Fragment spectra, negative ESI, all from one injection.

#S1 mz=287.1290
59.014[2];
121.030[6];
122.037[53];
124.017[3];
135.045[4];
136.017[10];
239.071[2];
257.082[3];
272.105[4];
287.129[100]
Level 3: related to the [M-H]- ion of heminordihydroguaiaretic acid, COc1cc(CC(C)C(C)Cc2ccc(O)c(O)c2)ccc1O, with -C2H4 (-28.0313 Da). (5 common, 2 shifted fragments) That gives C17H20O4 ([M-H]-). The link is tentative. Energy setting: 27.5.
Annotated peaks: 287.129 = C17H19O4- (precursor); 257.082 = C15H13O4-; 135.045 = C8H7O2-; 122.037 = C7H6O2-•; 121.030 = C7H5O2-

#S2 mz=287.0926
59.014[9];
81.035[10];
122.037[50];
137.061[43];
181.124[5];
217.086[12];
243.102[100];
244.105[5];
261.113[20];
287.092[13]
Likely formula C16H16O5 ([M-H]-, ion C16H15O5-). Confidence 0.99. Energy setting: 27.5.
Annotated peaks: 287.092 = C16H15O5- (precursor); 243.102 = C15H15O3-; 137.061 = C8H9O2-; 122.037 = C7H6O2-•; 81.035 = C5H5O-; 59.014 = C2H3O2-

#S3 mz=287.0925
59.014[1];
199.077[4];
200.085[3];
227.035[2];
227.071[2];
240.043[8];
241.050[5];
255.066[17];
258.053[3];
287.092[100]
Ion formula C16H15O5-; adduct and structure open. Confidence 1.00. Energy setting: 27.5.
Annotated peaks: 287.092 = C16H15O5- (precursor); 258.053 = C14H10O5-•; 255.066 = C15H11O4-; 241.050 = C14H9O4-; 240.043 = C14H8O4-•; 227.071 = C14H11O3-; 227.035 = C13H7O4-; 200.085 = C13H12O2-•; 199.077 = C13H11O2-; 59.014 = C2H3O2-

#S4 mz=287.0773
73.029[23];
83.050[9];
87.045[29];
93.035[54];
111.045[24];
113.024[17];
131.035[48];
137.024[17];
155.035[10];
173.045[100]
Likely formula C12H16O8 ([M-H]-, ion C12H15O8-). Confidence 0.99. Energy setting: 27.5.
Annotated peaks: 173.045 = C7H9O5-; 155.035 = C7H7O4-; 137.024 = C7H5O3-; 131.035 = C5H7O4-; 113.024 = C5H5O3-; 111.045 = C6H7O2-; 93.035 = C6H5O-; 87.045 = C4H7O2-; 83.050 = C5H7O-; 73.029 = C3H5O2-

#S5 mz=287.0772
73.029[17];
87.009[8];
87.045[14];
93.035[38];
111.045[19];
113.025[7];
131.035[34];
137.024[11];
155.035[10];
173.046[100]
Likely formula C12H16O8 ([M-H]-, ion C12H15O8-). Confidence 0.99. Energy setting: 27.5.
Annotated peaks: 173.046 = C7H9O5-; 155.035 = C7H7O4-; 137.024 = C7H5O3-; 131.035 = C5H7O4-; 113.025 = C5H5O3-; 111.045 = C6H7O2-; 93.035 = C6H5O-; 87.045 = C4H7O2-; 87.009 = C3H3O3-; 73.029 = C3H5O2-

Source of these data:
Source given for the study: Stemona japonica
Acquired on: Q Exactive
Data set: Reference metabolome of Stemona japonica, several tissues, redundant spectra removed
